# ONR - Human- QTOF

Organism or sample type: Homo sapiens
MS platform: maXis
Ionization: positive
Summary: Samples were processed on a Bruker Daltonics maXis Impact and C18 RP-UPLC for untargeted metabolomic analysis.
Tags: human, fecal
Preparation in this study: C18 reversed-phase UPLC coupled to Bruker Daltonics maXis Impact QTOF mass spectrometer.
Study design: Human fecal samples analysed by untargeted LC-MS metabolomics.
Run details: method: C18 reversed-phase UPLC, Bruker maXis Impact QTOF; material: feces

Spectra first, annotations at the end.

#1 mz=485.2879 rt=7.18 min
[83.0857, 2] [85.1011, 2] [95.0854, 2] [97.0998, 2] [98.9842, 8] [104.1065, 3] [109.1019, 3][C8H13+] [123.1159, 2] [137.1330, 1] [155.0102, 12][C3H8O5P+] [173.0219, 5][C3H10O6P+] [184.0739, 3] [239.2361, 2][C16H31O+] [257.2448, 2] [313.2740, 100][C19H37O3+] [314.2773, 24] [315.2812, 2] [482.3571, 1]
#2 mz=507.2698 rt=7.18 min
[71.0852, 2] [81.0732, 2] [95.0852, 3] [109.0999, 2] [120.9681, 3] [137.0613, 2] [176.9925, 51][C3H7NaO5P+] [177.9986, 2] [192.0031, 2] [195.0033, 100][C3H9NaO6P+] [196.0066, 4] [199.1522, 2] [239.2357, 4] [269.0395, 13] [313.2231, 2] [313.2745, 89][C19H37O3+] [314.2787, 16] [315.2823, 3] [336.2925, 2] [337.2787, 2] [353.2645, 3] [377.2717, 2] [415.2200, 22] [416.2272, 4] [433.2358, 9][C21H38O7P+] [434.2360, 3] [445.2655, 2] [467.3471, 5] [487.3409, 3] [489.2572, 8][C22H43NaO8P+] [490.2624, 3] [504.3405, 4] [505.2569, 2] [505.3208, 3] [505.3873, 2] [507.2704, 88][C22H45NaO9P+ precursor]
#3 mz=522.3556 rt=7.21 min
[86.0978, 6] [104.1075, 24][C5H14NO+] [105.1105, 2] [116.0714, 2] [124.9993, 7][C2H6O4P+] [136.9333, 1] [154.9404, 1] [184.0739, 100][C5H15NO4P+] [185.0775, 5] [192.9578, 2] [210.9675, 1] [228.9811, 1] [246.9878, 1] [258.1112, 3] [265.2557, 2] [299.2585, 1] [313.2737, 1] [339.2917, 7] [340.2922, 1] [449.1973, 2] [467.2112, 2] [504.3430, 7][C26H51NO6P+] [505.3529, 1] [519.3374, 2] [520.2652, 1] [520.3403, 1] [522.3541, 20][C26H53NO7P+ precursor]
#4 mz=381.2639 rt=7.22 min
[95.0859, 14][C7H11+] [107.0494, 42][C7H7O+] [109.1014, 10][C8H13+] [113.0964, 11][C7H13O+] [131.0494, 8][C9H7O+] [133.0281, 23][C8H5O2+] [133.0648, 100][C9H9O+] [135.0453, 21] [145.0647, 84][C10H9O+] [147.0803, 71][C10H11O+] [149.0589, 13][C9H9O2+] [151.0385, 50][C8H7O3+] [157.0646, 34][C11H9O+] [159.0808, 58][C11H11O+] [160.0848, 12] [161.0602, 35][C10H9O2+] [171.0783, 10] [173.0609, 23][C11H9O2+] [173.0964, 29][C12H13O+] [175.0746, 10][C11H11O2+] [183.0816, 18][C13H11O+] [185.0964, 32][C13H13O+] [187.1115, 14][C13H15O+] [191.0704, 8][C11H11O3+] [197.0951, 16] [199.1120, 18][C14H15O+] [201.0912, 12][C13H13O2+] [201.1268, 9][C14H17O+] [233.1535, 8][C15H21O2+] [299.2365, 18][C21H31O+] [309.2202, 8][C22H29O+] [317.2468, 25][C21H33O2+] [318.2511, 9] [327.2348, 13] [345.2426, 61][C22H33O3+] [346.2449, 14]
#5 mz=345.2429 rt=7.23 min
[81.0707, 9][C6H9+] [105.0707, 14][C8H9+] [107.0489, 35][C7H7O+] [107.0855, 10][C8H11+] [113.0971, 9][C7H13O+] [117.0691, 17][C9H9+] [119.0855, 8][C9H11+] [127.0527, 8] [128.0610, 9] [131.0492, 11][C9H7O+] [133.0290, 15][C8H5O2+] [133.0651, 85][C9H9O+] [134.0700, 15] [135.0437, 30][C8H7O2+] [144.0572, 21][C10H8O+•] [145.0648, 100][C10H9O+] [147.0797, 36][C10H11O+] [148.0871, 8] [149.0616, 23] [151.0396, 33][C8H7O3+] [157.0651, 34][C11H9O+] [158.0698, 10] [159.0806, 61][C11H11O+] [160.0817, 14] [161.0609, 29][C10H9O2+] [161.0959, 9][C11H13O+] [171.0819, 10] [173.0616, 13] [173.0941, 9] [174.1026, 9] [177.0551, 8][C10H9O3+] [185.0970, 34][C13H13O+] [197.0969, 13] [299.1990, 10] [327.2314, 8][C22H31O2+] [345.2431, 9][C22H33O3+ precursor]
#6 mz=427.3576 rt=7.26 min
[93.0703, 9][C7H9+] [95.0871, 25] [105.0691, 18][C8H9+] [107.0852, 21][C8H11+] [109.1015, 19][C8H13+] [111.0813, 100][C7H11O+] [119.0852, 38][C9H11+] [121.1022, 36][C9H13+] [123.1166, 13][C9H15+] [133.1018, 48][C10H13+] [135.1162, 18][C10H15+] [145.1021, 22][C11H13+] [147.1177, 29][C11H15+] [149.1321, 27][C11H17+] [157.1011, 13][C12H13+] [159.1165, 30][C12H15+] [161.1330, 58][C12H17+] [163.1487, 29][C12H19+] [173.1320, 19][C13H17+] [175.1486, 27][C13H19+] [177.1637, 33][C13H21+] [187.1481, 16][C14H19+] [189.1638, 24][C14H21+] [193.1592, 10][C13H21O+] [197.0963, 9][C14H13O+] [201.1633, 27][C15H21+] [203.1802, 14][C15H23+] [213.1629, 10] [215.1794, 12][C16H23+] [219.1726, 31] [253.1955, 29][C19H25+] [271.2062, 29][C19H27O+] [369.3140, 9][C26H41O+] [409.3452, 19][C29H45O+] [413.3020, 9] [427.3551, 15][C29H47O2+ precursor]
#7 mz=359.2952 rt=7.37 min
[79.0536, 12][C6H7+] [81.0705, 23][C6H9+] [93.0695, 29][C7H9+] [95.0856, 39][C7H11+] [105.0695, 10][C8H9+] [107.0855, 34][C8H11+] [109.1009, 57][C8H13+] [119.0859, 14][C9H11+] [121.1011, 52][C9H13+] [122.1047, 9] [123.1166, 16][C9H15+] [133.1010, 19][C10H13+] [135.1170, 100][C10H15+] [136.1204, 11] [145.0994, 15] [147.1153, 22] [149.1319, 77][C11H17+] [151.1114, 10][C10H15O+] [159.1181, 12] [161.1311, 15] [163.1125, 12][C11H15O+] [163.1484, 32][C12H19+] [173.1339, 12] [175.1476, 14][C13H19+] [177.1279, 18][C12H17O+] [177.1644, 10][C13H21+] [187.1495, 14] [189.1637, 15][C14H21+] [195.1373, 20][C12H19O2+] [201.1642, 12] [209.1566, 13] [217.1978, 12] [235.1704, 11][C15H23O2+] [249.1869, 9] [263.1974, 12] [359.2938, 30][C24H39O2+ precursor]
#8 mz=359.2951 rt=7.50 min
[81.0703, 36][C6H9+] [93.0706, 31][C7H9+] [95.0858, 50][C7H11+] [105.0695, 13][C8H9+] [107.0854, 55][C8H11+] [108.0891, 9] [109.1015, 58][C8H13+] [119.0859, 17][C9H11+] [121.1012, 76][C9H13+] [123.1175, 19][C9H15+] [133.1012, 30][C10H13+] [135.1172, 100][C10H15+] [136.1202, 9] [145.1011, 13][C11H13+] [147.1167, 29][C11H15+] [149.0961, 10][C10H13O+] [149.1324, 98][C11H17+] [151.1113, 11][C10H15O+] [159.1168, 14][C12H15+] [161.1320, 26][C12H17+] [163.1116, 10][C11H15O+] [163.1484, 45][C12H19+] [167.1077, 11][C10H15O2+] [173.1345, 10] [175.1479, 15][C13H19+] [177.1280, 17][C12H17O+] [177.1634, 21][C13H21+] [181.1217, 14][C11H17O2+] [189.1635, 20][C14H21+] [195.1382, 18][C12H19O2+] [203.1806, 13][C15H23+] [217.1962, 10][C16H25+] [249.1838, 18] [263.2003, 11][C17H27O2+] [323.2729, 12][C24H35+] [359.2958, 43][C24H39O2+ precursor]
#9 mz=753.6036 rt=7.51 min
[95.0860, 3] [109.1012, 3] [121.1006, 2] [135.1166, 8][C10H15+] [149.1331, 11][C11H17+] [151.1113, 3] [163.1485, 10][C12H19+] [167.1070, 3] [169.1230, 4][C10H17O2+] [177.1642, 7][C13H21+] [181.1221, 5][C11H17O2+] [189.1635, 4][C14H21+] [191.1796, 4][C14H23+] [195.1377, 12][C12H19O2+] [203.1792, 3] [205.1586, 4] [205.1960, 3] [209.1537, 7][C13H21O2+] [217.1945, 3] [223.1697, 4][C14H23O2+] [231.2106, 3] [235.1714, 3] [237.1847, 3] [245.2264, 4][C18H29+] [249.1856, 7][C16H25O2+] [263.2012, 7][C17H27O2+] [277.2153, 3] [319.2233, 3] [323.2748, 11][C24H35+] [324.2766, 3] [341.2846, 19][C24H37O+] [342.2888, 4] [359.2951, 100][C24H39O2+] [360.2990, 28] [361.3002, 3] [751.3936, 4]
#10 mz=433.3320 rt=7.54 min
[93.0683, 1] [107.0862, 4] [109.1022, 2] [119.0854, 3] [121.1007, 3] [123.1173, 1] [131.0856, 1] [133.1015, 3] [135.1159, 4] [140.0686, 1] [145.1003, 4] [147.1179, 14][C11H15+] [148.1192, 2] [151.0752, 2] [159.1168, 6][C12H15+] [160.1189, 2] [161.1329, 13][C12H17+] [162.1371, 2] [173.1332, 7][C13H17+] [175.1476, 2] [199.1478, 3] [213.1643, 2] [215.1813, 2] [253.1959, 1] [255.2109, 70][C19H27+] [256.2144, 16] [273.2215, 100][C19H29O+] [274.2254, 21] [275.2285, 2] [289.2148, 4] [357.2798, 6][C24H37O2+] [358.2815, 1] [415.3208, 18][C27H43O3+] [416.3243, 5] [430.3222, 2] [433.3295, 5][C27H45O4+ precursor]
#11 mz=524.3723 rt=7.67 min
[86.0972, 4][C5H12N+] [104.1069, 20][C5H14NO+] [105.1138, 1] [125.0005, 5][C2H6O4P+] [166.0631, 2] [184.0733, 100][C5H15NO4P+] [185.0766, 5] [258.1106, 3] [341.3059, 5][C21H41O3+] [342.3067, 1] [506.3586, 4] [507.3648, 2] [521.3040, 2] [521.3459, 1] [524.3712, 18][C26H55NO7P+ precursor]
#12 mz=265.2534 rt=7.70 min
[67.0547, 19][C5H7+] [69.0701, 34][C5H9+] [79.0545, 33][C6H7+] [81.0706, 42][C6H9+] [83.0856, 54][C6H11+] [91.0540, 25][C7H7+] [93.0701, 76][C7H9+] [95.0858, 93][C7H11+] [97.0652, 19][C6H9O+] [97.1013, 33][C7H13+] [99.0800, 11][C6H11O+] [107.0854, 73][C8H11+] [108.0894, 6] [109.1012, 72][C8H13+] [111.0816, 18] [111.1166, 11][C8H15+] [121.1020, 80][C9H13+] [123.1172, 22][C9H15+] [125.0979, 10] [135.1165, 100][C10H15+] [136.1210, 7] [137.1326, 8][C10H17+] [139.1099, 7] [149.1329, 51][C11H17+] [150.1371, 9] [151.1486, 9][C11H19+] [153.1269, 8][C10H17O+] [163.1478, 33][C12H19+] [165.1632, 9][C12H21+] [177.1647, 15][C13H21+] [181.1596, 9][C12H21O+] [191.1794, 9][C14H23+] [205.1959, 8][C15H25+] [247.2429, 41][C18H31+] [248.2481, 12] [265.2536, 32][C18H33O+ precursor]
#13 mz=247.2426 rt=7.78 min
[65.0404, 4] [67.0559, 6] [69.0697, 3] [79.0547, 40][C6H7+] [80.0599, 3] [81.0709, 22][C6H9+] [83.0860, 5][C6H11+] [91.0542, 33][C7H7+] [93.0704, 71][C7H9+] [94.0742, 8] [95.0475, 6] [95.0858, 48][C7H11+] [96.0897, 5] [105.0450, 6] [105.0712, 12] [107.0858, 100][C8H11+] [108.0900, 8] [109.1018, 27][C8H13+] [119.0838, 6] [121.1011, 73][C9H13+] [122.1064, 6] [123.1180, 6] [124.0874, 9] [133.1019, 4][C10H13+] [135.1168, 67][C10H15+] [136.1170, 8] [137.1325, 5][C10H17+] [147.1179, 6][C11H15+] [149.1318, 38][C11H17+] [163.1482, 22][C12H19+] [177.1645, 12][C13H21+] [178.1640, 3] [179.1786, 5] [191.1816, 14] [205.1958, 3] [247.2416, 24][C18H31+ precursor]
#14 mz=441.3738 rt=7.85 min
[95.0861, 64][C7H11+] [105.0704, 18][C8H9+] [107.0861, 76][C8H11+] [109.1015, 45][C8H13+] [119.0861, 32][C9H11+] [121.1015, 47][C9H13+] [123.1181, 25] [133.1014, 44][C10H13+] [135.1171, 48][C10H15+] [145.1013, 26][C11H13+] [147.1173, 39][C11H15+] [149.1332, 62][C11H17+] [159.1173, 36][C12H15+] [161.1327, 62][C12H17+] [163.1484, 100][C12H19+] [165.0927, 22] [173.1315, 30] [175.1482, 70][C13H19+] [177.1640, 39][C13H21+] [187.0374, 25] [189.1642, 66][C14H21+] [191.1804, 18][C14H23+] [201.1646, 43][C15H21+] [203.1790, 79][C15H23+] [215.1790, 65][C16H23+] [217.1952, 29][C16H25+] [219.1762, 29] [221.1899, 27][C15H25O+] [229.1949, 65][C17H25+] [233.1896, 24][C16H25O+] [247.2047, 36][C17H27O+] [257.2271, 22][C19H29+] [269.2270, 20][C20H29+] [340.3214, 29] [423.3632, 33][C30H47O+] [441.3717, 19][C30H49O2+ precursor]
#15 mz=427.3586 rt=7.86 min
[95.0865, 22][C7H11+] [105.0695, 9][C8H9+] [107.0860, 19][C8H11+] [109.1025, 11] [111.0800, 67][C7H11O+] [119.0861, 18][C9H11+] [121.1010, 25][C9H13+] [123.1163, 9][C9H15+] [133.1010, 19][C10H13+] [135.1169, 17][C10H15+] [137.0975, 10] [145.1011, 10][C11H13+] [147.1180, 9][C11H15+] [149.1323, 29][C11H17+] [161.1322, 28][C12H17+] [163.1466, 10] [165.0914, 100][C10H13O2+] [166.0917, 10] [173.1341, 14] [175.1488, 43][C13H19+] [177.1645, 53][C13H21+] [178.1668, 11] [189.1649, 22][C14H21+] [193.1589, 13][C13H21O+] [201.1643, 20][C15H21+] [203.1790, 10][C15H23+] [215.1797, 11][C16H23+] [219.1760, 24] [220.1760, 8] [233.1916, 22] [311.2954, 12][C20H39O2+] [321.2105, 22] [339.2225, 51] [340.2295, 11] [357.2338, 37] [427.3527, 10][C29H47O2+ precursor]
#16 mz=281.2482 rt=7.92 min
[67.0552, 24][C5H7+] [69.0703, 17][C5H9+] [71.0861, 27][C5H11+] [79.0545, 44][C6H7+] [81.0700, 100][C6H9+] [82.0738, 7] [83.0857, 23][C6H11+] [85.0644, 6][C5H9O+] [91.0548, 35][C7H7+] [93.0704, 28][C7H9+] [95.0862, 90][C7H11+] [96.0890, 6] [97.0660, 10] [97.1011, 28][C7H13+] [105.0699, 27][C8H9+] [106.0756, 6] [107.0858, 35][C8H11+] [109.1017, 48][C8H13+] [119.0859, 17][C9H11+] [121.1018, 26][C9H13+] [123.1172, 32][C9H15+] [125.0967, 6][C8H13O+] [133.1013, 34][C10H13+] [135.1166, 16][C10H15+] [137.1322, 6][C10H17+] [141.1279, 32][C9H17O+] [147.1175, 18][C11H15+] [149.1327, 10][C11H17+] [151.1120, 6][C10H15O+] [151.1499, 6] [161.1328, 15] [163.1488, 7][C12H19+] [169.1595, 7][C11H21O+] [175.1466, 6] [183.1763, 7] [245.2251, 6]
#17 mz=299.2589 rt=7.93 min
[67.0552, 15][C5H7+] [69.0700, 10][C5H9+] [71.0862, 33][C5H11+] [79.0546, 22][C6H7+] [81.0700, 80][C6H9+] [82.0737, 5] [83.0855, 19][C6H11+] [85.0650, 5][C5H9O+] [91.0550, 15][C7H7+] [93.0695, 9][C7H9+] [95.0860, 69][C7H11+] [97.0647, 6][C6H9O+] [97.1015, 25][C7H13+] [105.0699, 15][C8H9+] [107.0856, 37][C8H11+] [109.1014, 47][C8H13+] [119.0858, 17][C9H11+] [121.1018, 15][C9H13+] [123.1169, 56][C9H15+] [133.1016, 29][C10H13+] [135.1161, 12][C10H15+] [137.1325, 13][C10H17+] [141.1274, 100][C9H17O+] [142.1311, 7] [147.1174, 16][C11H15+] [149.1335, 6][C11H17+] [161.1323, 11][C12H17+] [163.1479, 7][C12H19+] [165.1278, 5] [169.1589, 15][C11H21O+] [175.1486, 8] [183.1750, 6][C12H23O+] [235.2436, 10] [245.2276, 13][C18H29+] [253.2533, 12][C17H33O+] [263.2383, 5][C18H31O+]
#18 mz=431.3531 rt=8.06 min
[95.0858, 2] [97.1016, 1] [109.1012, 1] [123.0803, 2] [135.0796, 1] [151.0754, 100][C9H11O2+] [152.0791, 11] [165.0911, 4] [175.1126, 1] [177.0908, 4] [189.0923, 2] [191.1079, 4] [193.1226, 1] [203.1079, 3] [205.1231, 3] [217.1223, 3] [221.1172, 5][C13H17O3+] [231.1398, 3] [293.2838, 1] [311.2955, 17][C20H39O2+] [312.2988, 4] [413.3418, 1] [431.3514, 3][C28H47O3+ precursor]

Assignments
1 (485.2879): LPG 16:0, C22H45O9P, [M+H]+ (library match). Branching and the place of the chain on the backbone are not determined.
2 (507.2698): Lipid LPG 16:0 (C22H45O9P, [M+Na]+); chains and positions are not fixed.
3 (522.3556): LPC 18:1, C26H52NO7P, [M+H]+; lysophosphatidylcholine by its class-specific fragments. The chain is known only by its carbons and double bonds.
4 (381.2639): Ion C22H37O5+, likely [M+H]+ of C22H36O5; structure open.
Chance of each structure for C22H36O5 [M+H]+: 2-(8,9-dihydroxypentadecyl)-6-hydroxybenzoic acid, CCCCCCC(O)C(O)CCCCCCCc1cccc(O)c1C(=O)O (in silico) 0.08; 2-(7,8-dihydroxypentadecyl)-6-hydroxybenzoic acid, CCCCCCCC(O)C(O)CCCCCCc1cccc(O)c1C(=O)O 0.04; none of these 0.88
5 (345.2429): The ion is C22H33O3+.
Chance of each structure for C22H32O3 [M+H]+: anacardic acid diene, CCCC=CCC=CCCCCCCCc1cccc(O)c1C(=O)O 0.31; none of these 0.69
6 (427.3576): The ion is C29H47O2+.
7 (359.2952): Putatively Lithocholic acid (C24H40O3, [M+H-H2O]+): C12CCC(C(C)CCC(=O)O)C1(C)CCC1C2CCC2CC(O)CCC21C
8 (359.2951): The ion is C24H39O2+. Class: Steroids and steroid derivatives.
9 (753.6036): The ion is C48H81O6+. Class: Steroids and steroid derivatives.
10 (433.3320): The ion is C27H45O4+.
11 (524.3723): Level 3: LPC 18:0 | C26H54NO7P | [M+H]+. Branching and the place of the chain on the backbone are not determined.
12 (265.2534): The ion is C18H33O+.
13 (247.2426): The ion is C18H31+.
14 (441.3738): [M+H]+ of Soyaspongenol C (C30H48O2); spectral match. CC1(C)C=CC2(C)CCC3(C)C(=CCC4C5(C)CCC(O)C(C)(CO)C5CCC43C)C2C1
15 (427.3586): The ion is C29H47O2+.
16 (281.2482): The ion is C18H33O2+.
17 (299.2589): The ion is C18H35O3+.
18 (431.3531): The ion is C28H47O3+.
